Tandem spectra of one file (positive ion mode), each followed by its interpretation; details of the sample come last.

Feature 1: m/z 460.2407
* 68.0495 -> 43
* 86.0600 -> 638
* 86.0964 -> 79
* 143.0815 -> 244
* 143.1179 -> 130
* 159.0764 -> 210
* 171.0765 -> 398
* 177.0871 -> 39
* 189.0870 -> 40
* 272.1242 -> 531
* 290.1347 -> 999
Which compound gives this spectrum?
Likely formula C19H33N5O8 ([M+H]+, ion C19H34N5O8+). Class: Carboxylic acids and derivatives. RT 146 s.
Annotated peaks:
- m/z 290.1347 C11H20N3O6+
- m/z 272.1242 C11H18N3O5+
- m/z 189.0870 C7H13N2O4+
- m/z 171.0765 C7H11N2O3+
- m/z 159.0764 C6H11N2O3+
- m/z 143.1179 C7H15N2O+
- m/z 143.0815 C6H11N2O2+
- m/z 86.0964 C5H12N+
- m/z 86.0600 C4H8NO+
- m/z 68.0495 C4H6N+

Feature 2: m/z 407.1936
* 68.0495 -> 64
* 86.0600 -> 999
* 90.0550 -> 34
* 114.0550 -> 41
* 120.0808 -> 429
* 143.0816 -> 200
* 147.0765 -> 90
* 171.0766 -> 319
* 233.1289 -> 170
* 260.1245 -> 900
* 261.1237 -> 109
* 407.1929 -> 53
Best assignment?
Likely formula C19H26N4O6 ([M+H]+, ion C19H27N4O6+). Class: Carboxylic acids and derivatives. RT 146 s.
Possible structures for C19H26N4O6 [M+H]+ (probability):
- CC(NC(=O)CNC(=O)C1CC(O)CN1C(=O)C(N)Cc1ccccc1)C(=O)O (in silico) 0.20
- other 0.80
Annotated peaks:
- m/z 407.1929 precursor
- m/z 261.1237 C14H17N2O3+
- m/z 260.1245 C10H18N3O5+
- m/z 233.1289 C13H17N2O2+
- m/z 171.0766 C7H11N2O3+
- m/z 147.0765 C5H11N2O3+
- m/z 143.0816 C6H11N2O2+
- m/z 120.0808 C8H10N+
- m/z 114.0550 C5H8NO2+
- m/z 86.0600 C4H8NO+
- m/z 68.0495 C4H6N+

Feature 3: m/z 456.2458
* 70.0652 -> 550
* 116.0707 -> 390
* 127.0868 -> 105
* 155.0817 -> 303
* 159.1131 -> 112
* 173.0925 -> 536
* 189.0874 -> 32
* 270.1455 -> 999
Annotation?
Likely formula C20H33N5O7 ([M+H]+, ion C20H34N5O7+). RT 148 s.
Annotated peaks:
- m/z 270.1455 C12H20N3O4+
- m/z 173.0925 C7H13N2O3+
- m/z 159.1131 C7H15N2O2+
- m/z 155.0817 C7H11N2O2+
- m/z 127.0868 C6H11N2O+
- m/z 116.0707 C5H10NO2+
- m/z 70.0652 C4H8N+

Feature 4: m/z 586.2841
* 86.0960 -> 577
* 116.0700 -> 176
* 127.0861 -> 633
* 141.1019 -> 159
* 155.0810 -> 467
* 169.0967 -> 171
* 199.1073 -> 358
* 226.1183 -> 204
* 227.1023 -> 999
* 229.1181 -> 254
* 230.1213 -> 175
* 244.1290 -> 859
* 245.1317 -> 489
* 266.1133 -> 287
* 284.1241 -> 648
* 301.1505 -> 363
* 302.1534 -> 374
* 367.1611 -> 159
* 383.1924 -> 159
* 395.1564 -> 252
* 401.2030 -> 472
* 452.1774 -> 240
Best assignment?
Likely formula C24H39N7O10 ([M+H]+, ion C24H40N7O10+). RT 149 s.
Annotated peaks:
- m/z 452.1774 C19H26N5O8+
- m/z 401.2030 C17H29N4O7+
- m/z 395.1564 C17H23N4O7+
- m/z 284.1241 C12H18N3O5+
- m/z 266.1133 C12H16N3O4+
- m/z 245.1317 C19H17+
- m/z 244.1290 C10H18N3O4+
- m/z 229.1181 C10H17N2O4+
- m/z 227.1023 C10H15N2O4+
- m/z 226.1183 C10H16N3O3+
- m/z 199.1073 C9H15N2O3+
- m/z 169.0967 C8H13N2O2+
- m/z 155.0810 C7H11N2O2+
- m/z 141.1019 C7H13N2O+
- m/z 127.0861 C6H11N2O+
- m/z 116.0700 C5H10NO2+
- m/z 86.0960 C5H12N+

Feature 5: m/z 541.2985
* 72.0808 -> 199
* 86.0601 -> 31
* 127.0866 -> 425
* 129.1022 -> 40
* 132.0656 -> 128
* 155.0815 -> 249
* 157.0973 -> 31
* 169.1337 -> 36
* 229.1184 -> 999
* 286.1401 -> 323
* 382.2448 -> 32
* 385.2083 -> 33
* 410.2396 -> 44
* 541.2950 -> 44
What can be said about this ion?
Likely formula C24H40N6O8 ([M+H]+, ion C24H41N6O8+). RT 150 s.
Annotated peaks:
- m/z 541.2950 precursor
- m/z 410.2396 C19H32N5O5+
- m/z 286.1401 C12H20N3O5+
- m/z 229.1184 C10H17N2O4+
- m/z 155.0815 C7H11N2O2+
- m/z 132.0656 C5H10NO3+
- m/z 127.0866 C6H11N2O+
- m/z 72.0808 C4H10N+

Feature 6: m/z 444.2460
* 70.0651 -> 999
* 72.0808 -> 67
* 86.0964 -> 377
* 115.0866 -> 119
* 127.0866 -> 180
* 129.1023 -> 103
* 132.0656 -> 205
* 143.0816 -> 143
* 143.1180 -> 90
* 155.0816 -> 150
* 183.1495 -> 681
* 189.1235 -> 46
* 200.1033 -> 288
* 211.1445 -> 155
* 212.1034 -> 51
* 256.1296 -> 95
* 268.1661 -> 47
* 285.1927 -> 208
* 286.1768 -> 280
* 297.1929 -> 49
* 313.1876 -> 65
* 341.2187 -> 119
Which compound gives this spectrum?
Likely formula C19H33N5O7 ([M+H]+, ion C19H34N5O7+). RT 150 s.
Annotated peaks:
- m/z 341.2187 C16H29N4O4+
- m/z 313.1876 C14H25N4O4+
- m/z 297.1929 C14H25N4O3+
- m/z 286.1768 C13H24N3O4+
- m/z 285.1927 C13H25N4O3+
- m/z 268.1661 C13H22N3O3+
- m/z 256.1296 C11H18N3O4+
- m/z 212.1034 C9H14N3O3+
- m/z 211.1445 C11H19N2O2+
- m/z 200.1033 C8H14N3O3+
- m/z 189.1235 C8H17N2O3+
- m/z 183.1495 C10H19N2O+
- m/z 155.0816 C7H11N2O2+
- m/z 143.1180 C7H15N2O+
- m/z 143.0816 C6H11N2O2+
- m/z 132.0656 C5H10NO3+
- m/z 129.1023 C6H13N2O+
- m/z 127.0866 C6H11N2O+
- m/z 115.0866 C5H11N2O+
- m/z 86.0964 C5H12N+
- m/z 72.0808 C4H10N+
- m/z 70.0651 C4H8N+

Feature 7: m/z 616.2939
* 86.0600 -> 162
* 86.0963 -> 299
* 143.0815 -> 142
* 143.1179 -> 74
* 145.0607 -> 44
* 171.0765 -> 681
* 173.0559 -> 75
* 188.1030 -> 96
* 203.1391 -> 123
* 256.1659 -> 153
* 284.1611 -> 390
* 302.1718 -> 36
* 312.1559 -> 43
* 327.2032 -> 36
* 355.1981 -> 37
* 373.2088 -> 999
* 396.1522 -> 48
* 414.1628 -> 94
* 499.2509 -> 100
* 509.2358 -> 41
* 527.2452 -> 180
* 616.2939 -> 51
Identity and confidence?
Likely formula C25H41N7O11 ([M+H]+, ion C25H42N7O11+). RT 151 s.
Annotated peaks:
- m/z 616.2939 precursor
- m/z 527.2452 C22H35N6O9+
- m/z 509.2358 C22H33N6O8+
- m/z 499.2509 C21H35N6O8+
- m/z 414.1628 C16H24N5O8+
- m/z 396.1522 C16H22N5O7+
- m/z 373.2088 C16H29N4O6+
- m/z 256.1659 C12H22N3O3+
- m/z 203.1391 C9H19N2O3+
- m/z 188.1030 C7H14N3O3+
- m/z 173.0559 C6H9N2O4+
- m/z 171.0765 C7H11N2O3+
- m/z 145.0607 C5H9N2O3+
- m/z 143.1179 C7H15N2O+
- m/z 143.0815 C6H11N2O2+
- m/z 86.0963 C5H12N+
- m/z 86.0600 C4H8NO+

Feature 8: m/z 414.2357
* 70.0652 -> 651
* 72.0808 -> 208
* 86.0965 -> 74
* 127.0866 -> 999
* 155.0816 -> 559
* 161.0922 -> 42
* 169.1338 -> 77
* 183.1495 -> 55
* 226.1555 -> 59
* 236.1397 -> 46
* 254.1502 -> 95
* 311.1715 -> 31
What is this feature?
Likely formula C18H31N5O6 ([M+H]+, ion C18H32N5O6+). RT 151 s.
Possible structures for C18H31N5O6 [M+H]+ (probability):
- CC(C)CC(NC(=O)C1CCCN1C(=O)CN)C(=O)NC(CCC(N)=O)C(=O)O (in silico) 0.13
- CCC(C)C(NC(=O)C1CCCN1C(=O)CN)C(=O)NC(CCC(N)=O)C(=O)O (in silico) 0.04
- other 0.83
Annotated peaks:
- m/z 254.1502 C12H20N3O3+
- m/z 236.1397 C12H18N3O2+
- m/z 226.1555 C11H20N3O2+
- m/z 183.1495 C10H19N2O+
- m/z 169.1338 C9H17N2O+
- m/z 161.0922 C6H13N2O3+
- m/z 155.0816 C7H11N2O2+
- m/z 127.0866 C6H11N2O+
- m/z 86.0965 C5H12N+
- m/z 72.0808 C4H10N+
- m/z 70.0652 C4H8N+

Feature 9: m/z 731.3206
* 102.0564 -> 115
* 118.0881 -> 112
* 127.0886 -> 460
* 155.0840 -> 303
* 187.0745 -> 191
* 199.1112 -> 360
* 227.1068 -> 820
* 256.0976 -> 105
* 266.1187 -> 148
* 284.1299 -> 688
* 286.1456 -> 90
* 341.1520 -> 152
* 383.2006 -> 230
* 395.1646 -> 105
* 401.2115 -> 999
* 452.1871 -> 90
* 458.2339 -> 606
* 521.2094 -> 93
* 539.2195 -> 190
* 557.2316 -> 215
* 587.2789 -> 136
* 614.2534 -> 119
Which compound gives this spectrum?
No annotation. RT 151 s.

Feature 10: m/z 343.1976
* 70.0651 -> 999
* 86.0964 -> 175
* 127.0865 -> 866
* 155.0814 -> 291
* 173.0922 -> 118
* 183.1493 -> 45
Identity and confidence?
Likely formula C15H26N4O5 ([M+H]+, ion C15H27N4O5+). RT 152 s.
Annotated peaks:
- m/z 183.1493 C10H19N2O+
- m/z 173.0922 C7H13N2O3+
- m/z 155.0814 C7H11N2O2+
- m/z 127.0865 C6H11N2O+
- m/z 86.0964 C5H12N+
- m/z 70.0651 C4H8N+

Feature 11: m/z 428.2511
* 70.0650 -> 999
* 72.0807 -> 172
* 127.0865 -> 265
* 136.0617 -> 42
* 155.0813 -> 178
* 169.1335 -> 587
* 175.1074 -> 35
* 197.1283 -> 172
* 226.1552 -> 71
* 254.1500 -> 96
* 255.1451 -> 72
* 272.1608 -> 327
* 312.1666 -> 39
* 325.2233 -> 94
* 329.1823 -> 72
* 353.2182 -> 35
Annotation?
Likely formula C19H33N5O6 ([M+H]+, ion C19H34N5O6+). RT 152 s.
Possible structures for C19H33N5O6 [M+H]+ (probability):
- CC(C)C(N)C(=O)NCC(=O)N1CCCC1C(=O)NC(C(=O)NCC(=O)O)C(C)C (in silico) 0.15
- CC(C)C(N)C(=O)N1CCCC1C(=O)NCC(=O)NC(C(=O)NCC(=O)O)C(C)C 0.10
- other 0.75
Annotated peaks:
- m/z 329.1823 C14H25N4O5+
- m/z 325.2233 C16H29N4O3+
- m/z 272.1608 C12H22N3O4+
- m/z 255.1451 C11H19N4O3+
- m/z 254.1500 C12H20N3O3+
- m/z 226.1552 C11H20N3O2+
- m/z 197.1283 C10H17N2O2+
- m/z 169.1335 C9H17N2O+
- m/z 155.0813 C7H11N2O2+
- m/z 136.0617 C5H6N5+
- m/z 127.0865 C6H11N2O+
- m/z 72.0807 C4H10N+
- m/z 70.0650 C4H8N+

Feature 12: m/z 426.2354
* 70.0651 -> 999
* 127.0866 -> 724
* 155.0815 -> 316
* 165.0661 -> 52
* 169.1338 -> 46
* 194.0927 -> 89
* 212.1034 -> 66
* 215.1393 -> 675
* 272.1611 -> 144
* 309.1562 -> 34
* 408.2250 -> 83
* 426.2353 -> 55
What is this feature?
Likely formula C19H31N5O6 ([M+H]+, ion C19H32N5O6+). RT 152 s.
Possible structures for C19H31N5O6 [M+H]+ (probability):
- CC(C)C(NC(=O)C1CCCN1C(=O)C1CCCN1C(=O)CN)C(=O)NCC(=O)O (in silico) 0.17
- CC(C)C(NC(=O)C1CCCN1C(=O)CNC(=O)C1CCCN1C(=O)CN)C(=O)O (in silico) 0.07
- other 0.76
Annotated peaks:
- m/z 426.2353 precursor
- m/z 408.2250 C19H30N5O5+
- m/z 272.1611 C12H22N3O4+
- m/z 215.1393 C10H19N2O3+
- m/z 212.1034 C9H14N3O3+
- m/z 194.0927 C9H12N3O2+
- m/z 169.1338 C9H17N2O+
- m/z 165.0661 C8H9N2O2+
- m/z 155.0815 C7H11N2O2+
- m/z 127.0866 C6H11N2O+
- m/z 70.0651 C4H8N+

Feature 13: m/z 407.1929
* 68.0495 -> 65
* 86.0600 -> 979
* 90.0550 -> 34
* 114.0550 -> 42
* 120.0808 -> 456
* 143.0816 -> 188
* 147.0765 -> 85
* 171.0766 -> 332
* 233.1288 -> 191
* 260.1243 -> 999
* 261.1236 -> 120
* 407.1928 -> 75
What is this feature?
Likely formula C19H26N4O6 ([M+H]+, ion C19H27N4O6+). RT 152 s.
Possible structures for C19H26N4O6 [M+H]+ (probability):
- CC(NC(=O)CNC(=O)C1CC(O)CN1C(=O)C(N)Cc1ccccc1)C(=O)O (in silico) 0.20
- other 0.80
Annotated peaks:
- m/z 407.1928 precursor
- m/z 261.1236 C14H17N2O3+
- m/z 260.1243 C10H18N3O5+
- m/z 233.1288 C13H17N2O2+
- m/z 171.0766 C7H11N2O3+
- m/z 147.0765 C5H11N2O3+
- m/z 143.0816 C6H11N2O2+
- m/z 120.0808 C8H10N+
- m/z 114.0550 C5H8NO2+
- m/z 86.0600 C4H8NO+
- m/z 68.0495 C4H6N+

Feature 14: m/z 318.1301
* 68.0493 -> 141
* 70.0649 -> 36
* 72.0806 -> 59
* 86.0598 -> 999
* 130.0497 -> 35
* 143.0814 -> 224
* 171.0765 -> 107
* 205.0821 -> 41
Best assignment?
Composition C12H20N3O7+; not identified further. RT 153 s.
Annotated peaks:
- m/z 205.0821 C7H13N2O5+
- m/z 171.0765 C7H11N2O3+
- m/z 143.0814 C6H11N2O2+
- m/z 86.0598 C4H8NO+
- m/z 72.0806 C4H10N+
- m/z 68.0493 C4H6N+

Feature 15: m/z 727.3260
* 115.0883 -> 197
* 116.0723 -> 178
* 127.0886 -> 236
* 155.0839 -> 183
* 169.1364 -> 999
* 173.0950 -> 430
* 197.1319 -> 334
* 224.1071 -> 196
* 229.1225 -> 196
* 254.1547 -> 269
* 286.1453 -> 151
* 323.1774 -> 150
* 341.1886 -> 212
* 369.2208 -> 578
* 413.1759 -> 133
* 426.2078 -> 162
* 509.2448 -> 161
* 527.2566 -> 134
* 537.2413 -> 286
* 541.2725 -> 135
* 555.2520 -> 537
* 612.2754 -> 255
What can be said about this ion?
No annotation. RT 154 s.

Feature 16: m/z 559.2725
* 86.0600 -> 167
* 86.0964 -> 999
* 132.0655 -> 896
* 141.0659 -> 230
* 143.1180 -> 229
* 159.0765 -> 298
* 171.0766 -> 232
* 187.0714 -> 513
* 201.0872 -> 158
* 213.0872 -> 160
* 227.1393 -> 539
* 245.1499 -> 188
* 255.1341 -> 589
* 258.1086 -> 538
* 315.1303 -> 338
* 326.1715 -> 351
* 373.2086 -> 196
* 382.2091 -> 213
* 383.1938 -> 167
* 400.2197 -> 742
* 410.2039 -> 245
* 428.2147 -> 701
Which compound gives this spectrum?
Composition C23H39N6O10+; not identified further. Another ion of the same compound would help confirm this. RT 154 s.
Annotated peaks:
- m/z 428.2147 C18H30N5O7+
- m/z 410.2039 C18H28N5O6+
- m/z 400.2197 C17H30N5O6+
- m/z 382.2091 C17H28N5O5+
- m/z 373.2086 C16H29N4O6+
- m/z 326.1715 C15H24N3O5+
- m/z 315.1303 C12H19N4O6+
- m/z 258.1086 C10H16N3O5+
- m/z 255.1341 C12H19N2O4+
- m/z 245.1499 C11H21N2O4+
- m/z 227.1393 C11H19N2O3+
- m/z 213.0872 C9H13N2O4+
- m/z 201.0872 C8H13N2O4+
- m/z 187.0714 C7H11N2O4+
- m/z 171.0766 C7H11N2O3+
- m/z 159.0765 C6H11N2O3+
- m/z 143.1180 C7H15N2O+
- m/z 141.0659 C6H9N2O2+
- m/z 132.0655 C5H10NO3+
- m/z 86.0964 C5H12N+
- m/z 86.0600 C4H8NO+

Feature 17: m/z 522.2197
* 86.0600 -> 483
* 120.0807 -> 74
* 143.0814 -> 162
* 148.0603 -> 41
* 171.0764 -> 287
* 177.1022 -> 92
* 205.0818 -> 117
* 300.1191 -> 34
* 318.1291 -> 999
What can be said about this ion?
Likely formula C23H31N5O9 ([M+H]+, ion C23H32N5O9+). Class: Carboxylic acids and derivatives. RT 154 s.
Possible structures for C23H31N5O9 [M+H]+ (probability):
- NCC(=O)NC(Cc1ccccc1)C(=O)N1CC(O)CC1C(=O)NCC(=O)NC(CCC(=O)O)C(=O)O (in silico) 0.20
- other 0.80
Annotated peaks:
- m/z 318.1291 C12H20N3O7+
- m/z 205.0818 C7H13N2O5+
- m/z 177.1022 C10H13N2O+
- m/z 171.0764 C7H11N2O3+
- m/z 148.0603 C5H10NO4+
- m/z 143.0814 C6H11N2O2+
- m/z 120.0807 C8H10N+
- m/z 86.0600 C4H8NO+

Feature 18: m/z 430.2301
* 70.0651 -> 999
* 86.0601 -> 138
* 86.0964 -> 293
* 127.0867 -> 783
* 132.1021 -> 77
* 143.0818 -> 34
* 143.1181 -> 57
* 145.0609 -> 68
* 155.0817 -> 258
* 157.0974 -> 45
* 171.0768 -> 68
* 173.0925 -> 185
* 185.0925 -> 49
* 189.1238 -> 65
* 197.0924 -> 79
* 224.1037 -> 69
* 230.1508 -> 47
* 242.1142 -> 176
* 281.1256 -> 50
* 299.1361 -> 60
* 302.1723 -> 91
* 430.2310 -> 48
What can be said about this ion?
Likely formula C18H31N5O7 ([M+H]+, ion C18H32N5O7+). Class: Polypeptides. RT 155 s.
Annotated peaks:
- m/z 430.2310 precursor
- m/z 242.1142 C10H16N3O4+
- m/z 230.1508 C10H20N3O3+
- m/z 224.1037 C10H14N3O3+
- m/z 197.0924 C9H13N2O3+
- m/z 189.1238 C8H17N2O3+
- m/z 185.0925 C8H13N2O3+
- m/z 173.0925 C7H13N2O3+
- m/z 171.0768 C7H11N2O3+
- m/z 157.0974 C7H13N2O2+
- m/z 155.0817 C7H11N2O2+
- m/z 145.0609 C5H9N2O3+
- m/z 143.1181 C7H15N2O+
- m/z 132.1021 C6H14NO2+
- m/z 127.0867 C6H11N2O+
- m/z 86.0964 C5H12N+
- m/z 86.0601 C4H8NO+
- m/z 70.0651 C4H8N+

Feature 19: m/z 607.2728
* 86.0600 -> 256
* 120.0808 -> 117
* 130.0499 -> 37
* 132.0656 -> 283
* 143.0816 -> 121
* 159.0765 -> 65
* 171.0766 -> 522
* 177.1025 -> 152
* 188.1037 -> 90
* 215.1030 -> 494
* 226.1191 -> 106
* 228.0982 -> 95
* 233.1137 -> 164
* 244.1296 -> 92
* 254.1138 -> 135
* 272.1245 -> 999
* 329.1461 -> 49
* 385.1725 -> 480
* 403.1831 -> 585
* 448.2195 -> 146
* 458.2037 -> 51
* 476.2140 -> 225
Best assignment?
Likely formula C27H38N6O10 ([M+H]+, ion C27H39N6O10+). Class: Carboxylic acids and derivatives. RT 157 s.
Possible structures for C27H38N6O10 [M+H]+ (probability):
- CC(O)C(NC(=O)CNC(=O)C1CC(O)CN1C(=O)C(Cc1ccccc1)NC(=O)CN)C(=O)N1CC(O)CC1C(=O)O (in silico) 0.18
- other 0.82
Annotated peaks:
- m/z 476.2140 C22H30N5O7+
- m/z 403.1831 C16H27N4O8+
- m/z 385.1725 C16H25N4O7+
- m/z 329.1461 C13H21N4O6+
- m/z 272.1245 C11H18N3O5+
- m/z 254.1138 C11H16N3O4+
- m/z 244.1296 C10H18N3O4+
- m/z 228.0982 C9H14N3O4+
- m/z 226.1191 C10H16N3O3+
- m/z 188.1037 C7H14N3O3+
- m/z 177.1025 C10H13N2O+
- m/z 171.0766 C7H11N2O3+
- m/z 159.0765 C6H11N2O3+
- m/z 143.0816 C6H11N2O2+
- m/z 132.0656 C5H10NO3+
- m/z 120.0808 C8H10N+
- m/z 86.0600 C4H8NO+

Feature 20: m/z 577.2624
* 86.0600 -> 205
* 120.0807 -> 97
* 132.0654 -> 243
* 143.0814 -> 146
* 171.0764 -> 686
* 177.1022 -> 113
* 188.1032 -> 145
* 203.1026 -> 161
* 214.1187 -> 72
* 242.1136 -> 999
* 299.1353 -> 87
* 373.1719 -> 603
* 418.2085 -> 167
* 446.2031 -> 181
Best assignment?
Likely formula C26H36N6O9 ([M+H]+, ion C26H37N6O9+). RT 160 s.
Annotated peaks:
- m/z 446.2031 C21H28N5O6+
- m/z 373.1719 C15H25N4O7+
- m/z 299.1353 C12H19N4O5+
- m/z 242.1136 C10H16N3O4+
- m/z 214.1187 C9H16N3O3+
- m/z 203.1026 C8H15N2O4+
- m/z 188.1032 C7H14N3O3+
- m/z 177.1022 C10H13N2O+
- m/z 171.0764 C7H11N2O3+
- m/z 143.0814 C6H11N2O2+
- m/z 132.0654 C5H10NO3+
- m/z 120.0807 C8H10N+
- m/z 86.0600 C4H8NO+

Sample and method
Sample origin: Burkholderia
Acquired on: Orbitrap ID-X
Preparation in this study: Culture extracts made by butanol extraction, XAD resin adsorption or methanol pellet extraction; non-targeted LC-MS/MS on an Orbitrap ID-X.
Sample: extract: methanol pellet extraction; medium: 2S4G; method: Orbitrap ID-X LC-MS/MS
Dataset: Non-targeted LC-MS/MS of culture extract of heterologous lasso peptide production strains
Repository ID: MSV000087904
